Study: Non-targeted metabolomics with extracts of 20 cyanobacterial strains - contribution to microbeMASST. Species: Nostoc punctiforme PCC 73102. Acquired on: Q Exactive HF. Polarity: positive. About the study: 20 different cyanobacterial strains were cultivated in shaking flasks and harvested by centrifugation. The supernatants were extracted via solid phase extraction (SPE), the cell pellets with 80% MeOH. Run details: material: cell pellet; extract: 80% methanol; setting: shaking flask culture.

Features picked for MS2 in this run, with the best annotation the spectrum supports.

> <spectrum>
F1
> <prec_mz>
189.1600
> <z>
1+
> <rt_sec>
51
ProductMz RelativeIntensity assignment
84.081 100 C5H10N+
130.086 60 C6H12NO2+ loss of C3H9N
60.081 34 C3H10N+
189.160 28 precursor
70.066 4
144.138 3
116.071 3
74.072 2
144.113 1
129.102 1
Annotation: Ion formula C9H21N2O2+; adduct and structure open. Likely class: Carboxylic acids and derivatives. (p = 1.00)

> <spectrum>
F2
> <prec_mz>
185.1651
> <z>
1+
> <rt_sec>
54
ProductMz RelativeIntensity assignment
185.165 100 precursor
114.092 56 C6H12NO+ loss of C4H9N
170.071 22
126.128 19 C8H16N+ loss of C2H5NO
72.081 15 C4H10N+
72.045 11 C3H6NO+
70.066 8 C4H8N+
142.017 5
160.028 5
84.081 4 C5H10N+
Annotation: Ion formula C10H21N2O+; adduct and structure open. (p = 1.00)

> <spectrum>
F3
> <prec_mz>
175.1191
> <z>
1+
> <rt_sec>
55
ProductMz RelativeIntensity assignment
70.066 100 C4H8N+
116.071 46 C5H10NO2+ loss of CH5N3
60.056 43
175.119 35 precursor
112.076 23
130.098 15 C5H12N3O+ loss of CH3NO
158.093 11 C6H12N3O2+ loss of NH3
72.081 6 C4H10N+
112.087 5 C5H10N3+ loss of CH5NO2
84.081 3
Annotation: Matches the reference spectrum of Arginine. Formula C6H14N4O2, ion [M+H]+, structure C(CCNC(=N)N)C(N)C(=O)O.

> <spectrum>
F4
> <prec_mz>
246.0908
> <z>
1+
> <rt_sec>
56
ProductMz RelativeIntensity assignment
184.090 100 C8H14N3S+ loss of CH2O3
143.027 56 C5H7N2OS+
60.081 52 C3H10N+
169.067 50 C7H11N3S+•
202.101 47 C8H16N3OS+ loss of CO2
115.033 20 C4H7N2S+
118.086 18 C5H12NO2+
102.092 6 C5H12NO+
125.017 5 C5H5N2S+
246.091 4 precursor
Annotation: Ion formula C9H16N3O3S+; adduct and structure open. (p = 0.98).
Candidates for C9H15N3O3S [M+H]+, with the chance of each: C[N+](C)(C)C(C(=O)[O-])C(O)c1c[nH]c(=S)[nH]1: 28% | something else: 72%

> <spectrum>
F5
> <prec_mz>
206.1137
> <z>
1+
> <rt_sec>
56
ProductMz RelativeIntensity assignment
159.076 100 C6H11N2O3+ loss of CH5NO
113.071 67 C5H9N2O+ loss of C2H7NO3
70.066 56 C4H8N+
115.087 15 C5H11N2O+ loss of C2H5NO3
114.055 14 C5H8NO2+ loss of C2H8N2O2
116.071 6 C5H10NO2+ loss of C2H6N2O2
84.045 3
86.061 3
160.097 2
141.066 2
Annotation: Likely formula C7H15N3O4 ([M+H]+, ion C7H16N3O4+). Likely class: Carboxylic acids and derivatives. (p = 0.95)

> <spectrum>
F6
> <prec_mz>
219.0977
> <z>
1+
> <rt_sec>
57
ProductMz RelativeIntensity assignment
84.045 100 C4H6NO+
90.055 75 C3H8NO2+
148.060 68 C5H10NO4+ loss of C3H5NO
130.050 59 C5H8NO3+ loss of C3H7NO2
156.066 40 C7H10NO3+ loss of CH5NO2
102.055 21 C4H8NO2+
202.071 19 C8H12NO5+ loss of NH3
138.055 10 C7H8NO2+ loss of CH7NO3
219.097 10 precursor
128.071 6 C6H10NO2+ loss of C2H5NO3
Annotation: Likely formula C8H14N2O5 ([M+H]+, ion C8H15N2O5+). Likely class: Carboxylic acids and derivatives. (p = 0.96).
Candidates for C8H14N2O5 [M+H]+, with the chance of each: Alanine glutamate, CC(N)C(=O)NC(CCC(=O)O)C(=O)O: 47% | r-glutamyl alanine, CC(NC(=O)C(N)CCC(=O)O)C(=O)O: 4% | something else: 49%

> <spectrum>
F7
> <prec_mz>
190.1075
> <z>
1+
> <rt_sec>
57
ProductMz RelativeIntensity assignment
87.045 100 C4H7O2+
190.107 81 precursor
126.091 56 C7H12NO+ loss of CH2O2 + H2O
154.086 39 C8H12NO2+ loss of 2 H2O
86.061 22 C4H8NO+
127.095 18
104.071 15 C4H10NO2+ loss of C4H6O2
85.085 14
159.076 14
84.081 13 C5H10N+
Annotation: Ion formula C8H16NO4+; adduct and structure open. (p = 1.00)

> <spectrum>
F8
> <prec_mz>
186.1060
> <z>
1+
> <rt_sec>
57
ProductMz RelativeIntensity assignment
127.033 100 C5H7N2S+ loss of C3H9N
186.106 97 precursor
60.081 26 C3H10N+
144.077 4
171.062 4
100.022 3
138.055 3
69.058 2
112.051 2
86.006 2
Annotation: Ion formula C8H16N3S+; adduct and structure open. (p = 1.00).
Candidates for C8H16N3S [M]+, with the chance of each: C[N+](C)(C)CCc1c[nH]c(=S)[nH]1: 26% | something else: 74%

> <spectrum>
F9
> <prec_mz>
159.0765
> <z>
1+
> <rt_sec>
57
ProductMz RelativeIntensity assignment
70.066 100 C4H8N+ loss of C2H3NO3
113.071 60 C5H9N2O+ loss of CH2O2
159.076 13 precursor
114.055 13 C5H8NO2+ loss of CH3NO
115.087 5 C5H11N2O+ loss of CO2
86.061 4
116.071 2
96.045 2
97.076 1
Annotation: Ion formula C6H11N2O3+; adduct and structure open. Possibly formed in the source. (p = 1.00)

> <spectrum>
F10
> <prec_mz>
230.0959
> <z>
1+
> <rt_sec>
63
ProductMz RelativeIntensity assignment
127.033 100 C5H7N2S+
186.106 33 C8H16N3S+ loss of CO2
60.081 29 C3H10N+ protonated trimethylamine
230.096 8 precursor
100.022 4 C4H6NS+
69.058 4
68.050 3 C4H6N+
86.006 2 C3H4NS+
143.027 2 C5H7N2OS+ loss of C4H9NO
171.022 1 C6H7N2O2S+ loss of C3H9N
Annotation: C9H15N3O2S, seen as [M+H]+. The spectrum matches Ergothioneine, [N+](C)(C)(C)C(Cc1c[nH]c(=S)[nH]1)C(=O)[O-] (MSI level 2). Belongs to Organic acids and derivatives > Carboxylic acids and derivatives.

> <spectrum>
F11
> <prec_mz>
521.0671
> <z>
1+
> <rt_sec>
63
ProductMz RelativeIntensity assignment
98.985 100 H4O4P+
127.039 39 C6H7O3+
109.029 21 C6H5O2+
207.005 13 C6H8O6P+
85.029 12 C4H5O2+
243.026 10
225.016 8 C6H10O7P+
220.900 4
145.049 4
81.034 3
Annotation: Ion formula C12H27O18P2+; adduct and structure open. Likely class: Organooxygen compounds. (p = 0.99).
Candidates for C6H13O9P [2M+H]+, with the chance of each: Glucose 6-phosphate, O=P(O)(O)OCC1OC(O)C(O)C(O)C1O: 38% | something else: 62%

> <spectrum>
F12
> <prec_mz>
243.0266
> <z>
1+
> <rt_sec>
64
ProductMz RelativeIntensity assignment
98.985 100 H4O4P+
109.029 48 C6H5O2+
127.039 24 C6H7O3+
85.029 20 C4H5O2+
69.034 13 C4H5O+
81.034 11 C5H5O+
184.080 7
99.044 5 C5H7O2+
97.029 3
102.091 3
Annotation: Ion formula C6H12O8P+; adduct and structure open. Likely class: Organooxygen compounds. (p = 1.00)

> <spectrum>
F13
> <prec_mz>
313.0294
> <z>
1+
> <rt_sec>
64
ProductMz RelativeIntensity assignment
295.019 100 C7H13NaO9P+ loss of H2O
313.029 76 precursor
120.966 32
277.008 29
162.977 18 C2H5NaO5P+
216.794 15
215.053 13 C7H12NaO6+ loss of H3PO4
233.063 12 C7H14NaO7+ loss of HPO3
258.997 11
222.999 10 C4H9NaO7P+ loss of C3H6O3
Annotation: Likely formula C7H15O10P ([M+Na]+, ion C7H15NaO10P+). Likely class: Organooxygen compounds. (p = 0.97).
Candidates for C7H15O10P [M+Na]+, with the chance of each: Sedoheptulose 7-phosphate, O=C(CO)C(O)C(O)C(O)C(O)COP(=O)(O)O: 35% | O=P(O)(O)OCC1OC(O)(CO)C(O)C(O)C1O: 10% | O=P(O)(O)OC1C(O)OC(C(O)CO)C(O)C1O: 4% | something else: 51%

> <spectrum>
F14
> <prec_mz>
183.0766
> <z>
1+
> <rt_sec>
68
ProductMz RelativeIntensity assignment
138.079 100 C7H10N2O+•
98.060 77 C5H8NO+ loss of C3H3NO2
183.076 75 precursor
155.082 42 C7H11N2O2+ loss of CO
144.997 34
141.066 29 C6H9N2O2+ loss of C2H2O
137.080 28
57.034 17 C3H5O+
165.066 14 C8H9N2O2+ loss of H2O
166.058 12
Annotation: Ion formula C8H11N2O3+; adduct and structure open. (p = 0.98)

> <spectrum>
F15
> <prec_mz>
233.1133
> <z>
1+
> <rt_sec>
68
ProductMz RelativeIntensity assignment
104.071 100 C4H10NO2+
84.045 89 C4H6NO+
58.066 61 C3H8N+
170.081 54 C8H12NO3+ loss of CH5NO2
130.050 31 C5H8NO3+
216.087 31 C9H14NO5+ loss of NH3
86.061 26 C4H8NO+
97.029 21 C5H5O2+
142.050 12 C6H8NO3+ loss of C3H9NO2
198.076 12 C9H12NO4+ loss of H2O + NH3
Annotation: Likely formula C9H16N2O5 ([M+H]+, ion C9H17N2O5+). Likely class: Carboxylic acids and derivatives. (p = 0.97).
Candidates for C9H16N2O5 [M+H]+, with the chance of each: gamma-Glutamyl-2-aminobutyric acid, CCC(NC(=O)CCC(N)C(=O)O)C(=O)O: 18% | something else: 82%

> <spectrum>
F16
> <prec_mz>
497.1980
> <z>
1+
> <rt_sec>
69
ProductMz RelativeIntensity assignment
138.055 100 C7H8NO2+
126.055 46 C6H8NO2+
204.087 31 C8H14NO5+ HexNAc oxonium
168.065 28 C8H10NO3+
186.076 20 C8H12NO4+
144.065 15 C6H10NO3+
84.045 13 C4H6NO+
96.045 5
98.060 5 C5H8NO+
276.108 3 C11H18NO7+
Annotation: [M+H]+ of (NAG)(NAM)-None (C19H32N2O13); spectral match. CC(=O)NC1C(OC2C(CO)OC(O)C(NC(C)=O)C2OC(C)C(=O)O)OC(CO)C(O)C1O. (Organic oxygen compounds > Organooxygen compounds)

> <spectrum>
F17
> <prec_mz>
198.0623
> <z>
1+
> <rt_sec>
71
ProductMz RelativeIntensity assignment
86.035 100
198.062 65 precursor
152.057 46 C5H6N5O+ loss of CH2O2
180.052 43 C6H6N5O2+ loss of H2O
142.072 35
156.040 34 C5H6N3O3+ loss of CH2N2
137.046 30 C5H5N4O+ loss of CH3NO2
95.061 26 C5H7N2+
154.072 23 C5H8N5O+ loss of CO2
113.035 15 C4H5N2O2+ loss of C2H3N3O
Annotation: Ion formula C6H8N5O3+; adduct and structure open. (p = 1.00).
Candidates for C6H7N5O3 [M+H]+, with the chance of each: CN1C(=O)NC2=NNC=NC2(O)C1=O: 21% | Nc1nc2c(c(=O)[nH]1)NC(=O)C(O)N2 (in silico): 7% | 2-amino-4-hydroxy-9-methyl-1H-purine-6,8-dione, CN1C(=O)N=C2C(=O)NC(N)=NC21O: 4% | something else: 68%

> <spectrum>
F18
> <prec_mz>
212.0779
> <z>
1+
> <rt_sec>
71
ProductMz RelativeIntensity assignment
152.057 100 C5H6N5O+ loss of C2H4O2
180.052 44 C6H6N5O2+ loss of CH4O
137.046 30 C5H5N4O+ loss of C2H5NO2
212.078 18 precursor
153.041 8 C5H5N4O2+ loss of C2H5NO
135.030 8 C5H3N4O+ loss of C2H7NO2
110.035 5 C4H4N3O+
112.051 4
184.082 3
151.061 2
Annotation: Likely formula C7H9N5O3 ([M+H]+, ion C7H10N5O3+). (p = 0.97)

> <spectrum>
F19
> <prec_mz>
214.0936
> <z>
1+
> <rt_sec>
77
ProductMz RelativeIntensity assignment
154.072 100 C5H8N5O+ loss of C2H4O2
214.093 49 precursor
141.065 17
125.046 13 C4H5N4O+ loss of C3H7NO2
182.067 8 C6H8N5O2+ loss of CH4O
90.055 6 C3H8NO2+
126.077 5
137.046 4 C5H5N4O+ loss of C2H7NO2
98.035 4
111.055 4
Annotation: Likely formula C7H11N5O3 ([M+H]+, ion C7H12N5O3+). Likely class: Carboxylic acids and derivatives. (p = 1.00).
Candidates for C7H11N5O3 [M+H]+, with the chance of each: COC(=O)CNc1nc(N)[nH]c(=O)c1N (in silico): 18% | something else: 82%

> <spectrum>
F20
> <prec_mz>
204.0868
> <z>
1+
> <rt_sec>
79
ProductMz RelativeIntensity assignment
138.055 100 C7H8NO2+ loss of CH6O3
126.055 35 C6H8NO2+ loss of C2H6O3
144.066 32 C6H10NO3+ loss of C2H4O2
84.045 22 C4H6NO+
96.045 13 C5H6NO+
98.061 13 C5H8NO+
168.066 11 C8H10NO3+ loss of 2 H2O
109.029 7 C6H5O2+ loss of C2H9NO3
204.086 6 precursor
127.039 6 C6H7O3+ loss of C2H7NO2
Annotation: Ion formula C8H14NO5+; adduct and structure open. (p = 1.00)

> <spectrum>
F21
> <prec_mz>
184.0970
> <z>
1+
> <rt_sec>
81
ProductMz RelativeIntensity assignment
156.102 100 C8H14NO2+ loss of CO
72.081 69 C4H10N+
138.092 62 C8H12NO+ loss of CH2O2
184.097 36 precursor
169.067 32
84.045 29 C4H6NO+
110.097 28 C7H12N+ loss of C2H2O3
55.055 18 C4H7+
85.029 15 C4H5O2+ loss of C5H9NO
94.066 8 C6H8N+ loss of C3H6O3
Annotation: Ion formula C9H14NO3+; adduct and structure open. Likely class: Carboxylic acids and derivatives. (p = 1.00)

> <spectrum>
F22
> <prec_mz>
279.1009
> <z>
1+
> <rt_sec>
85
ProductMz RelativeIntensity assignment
104.053 100 C4H10NS+
133.032 79 C5H9O2S+
150.058 77 C5H12NO2S+
84.045 69 C4H6NO+
56.050 34 C3H6N+
130.050 20 C5H8NO3+
168.065 12 C8H10NO3+
102.055 11 C4H8NO2+
61.011 11 C2H5S+
216.069 11 C9H14NO3S+ loss of CH5NO2
Annotation: Level 2: gamma-Glutamylmethionine | C10H18N2O5S | [M+H]+ | CSCCC(NC(=O)CCC(N)C(=O)O)C(=O)O

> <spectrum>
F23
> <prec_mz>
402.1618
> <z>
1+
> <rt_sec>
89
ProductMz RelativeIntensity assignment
240.109 100
196.083 68
168.088 25
165.065 24
222.099 24
166.072 12
180.088 10
179.080 7
154.073 5 C5H8N5O+
178.073 4
Annotation: Likely formula C15H23N5O8 ([M+H]+, ion C15H24N5O8+). Likely class: Pteridines and derivatives. (p = 0.97).
Candidates for C15H23N5O8 [M+H]+, with the chance of each: CC(OC1OC(CO)C(O)C(O)C1O)C(O)C1=Nc2c(nc(N)[nH]c2=O)NC1 (in silico): 17% | something else: 83%

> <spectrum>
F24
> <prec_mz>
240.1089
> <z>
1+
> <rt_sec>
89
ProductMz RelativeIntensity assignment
196.083 100 C7H10N5O2+ loss of C2H4O
165.065 91 C6H7N5O+•
168.088 75 C6H10N5O+ loss of C3H4O2
240.109 39 precursor
179.080 34 C7H9N5O+•
222.098 30 C9H12N5O2+ loss of H2O
166.072 30 C6H8N5O+ loss of C3H6O2
180.088 28 C7H10N5O+ loss of C2H4O2
195.075 16 C7H9N5O2+•
154.073 14 C5H8N5O+ loss of C4H6O2
Annotation: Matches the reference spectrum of Dihydrobiopterin. Formula C9H13N5O3, ion [M+H]+, structure CC(O)C(O)C1=Nc2c(O)nc(=N)[nH]c2NC1. May be an in-source fragment of F23.

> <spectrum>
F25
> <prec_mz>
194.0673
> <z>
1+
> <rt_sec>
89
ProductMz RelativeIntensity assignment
194.067 100 precursor
167.056 16 C6H7N4O2+ loss of HCN
177.041 6 C7H5N4O2+ loss of NH3
166.072 4 C6H8N5O+ loss of CO
188.925 3
135.044 3 C6H5N3O+•
122.035 3 C5H4N3O+ loss of C2H4N2O
149.046 2 C6H5N4O+ loss of CH3NO
165.064 2 C6H7N5O+•
170.914 2
Annotation: Likely formula C7H7N5O2 ([M+H]+, ion C7H8N5O2+). Likely class: Pteridines and derivatives. (p = 0.98).
Candidates for C7H7N5O2 [M+H]+, with the chance of each: 6-(hydroxymethyl)-2-imino-1H-pteridin-4-ol, N=c1nc(O)c2nc(CO)cnc2[nH]1: 30% | 2-amino-3-methyl-5H-pteridine-4,6-dione, Cn1c(N)nc2ncc(=O)[nH]c2c1=O: 8% | 2-amino-7-methyl-3,5-dihydropteridine-4,6-dione, Cc1nc2[nH]c(=N)nc(O)c2[nH]c1=O: 5% | 2-amino-3-methyl-8H-pteridine-4,7-dione, Cn1c(N)nc2[nH]c(=O)cnc2c1=O: 3% | something else: 54%

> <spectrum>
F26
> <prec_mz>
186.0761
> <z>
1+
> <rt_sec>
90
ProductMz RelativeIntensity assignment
138.055 100 C7H8NO2+ loss of CH4O2
144.066 39 C6H10NO3+ loss of C2H2O
126.055 28 C6H8NO2+ loss of C2H4O2
96.045 15 C5H6NO+ loss of C3H6O3
98.061 13 C5H8NO+ loss of C3H4O3
186.077 13 precursor
168.066 9 C8H10NO3+ loss of H2O
109.029 7 C6H5O2+ loss of C2H7NO2
84.045 6 C4H6NO+
97.029 5 C5H5O2+ loss of C3H7NO2
Annotation: Ion formula C8H12NO4+; adduct and structure open. Likely class: Organooxygen compounds. (p = 1.00)

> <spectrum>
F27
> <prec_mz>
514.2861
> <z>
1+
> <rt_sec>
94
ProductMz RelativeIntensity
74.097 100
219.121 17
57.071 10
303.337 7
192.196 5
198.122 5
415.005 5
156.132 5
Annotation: Not annotated.

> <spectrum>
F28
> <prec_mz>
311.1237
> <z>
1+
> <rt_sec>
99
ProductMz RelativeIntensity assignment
165.055 100 C9H9O3+
136.076 98 C8H10NO+ tyrosine immonium
182.081 48 C9H12NO3+
84.045 45 C4H6NO+
123.044 26 C7H7O2+
147.044 19 C9H7O2+
130.050 16 C5H8NO3+
202.086 15 C12H12NO2+
119.049 13 C8H7O+
248.091 8
Annotation: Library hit: Glutamyltyrosine; C14H18N2O6; [M+H]+; NC(CCC(O)=NC(Cc1ccc(O)cc1)C(=O)O)C(=O)O. Compound class: Carboxylic acids and derivatives.

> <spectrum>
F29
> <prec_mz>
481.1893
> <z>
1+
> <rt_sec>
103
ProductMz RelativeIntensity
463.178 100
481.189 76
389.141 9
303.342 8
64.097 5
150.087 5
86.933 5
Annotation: Not annotated.

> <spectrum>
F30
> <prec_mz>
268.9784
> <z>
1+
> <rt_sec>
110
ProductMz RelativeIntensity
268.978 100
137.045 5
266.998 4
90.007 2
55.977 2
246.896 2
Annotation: Unknown.
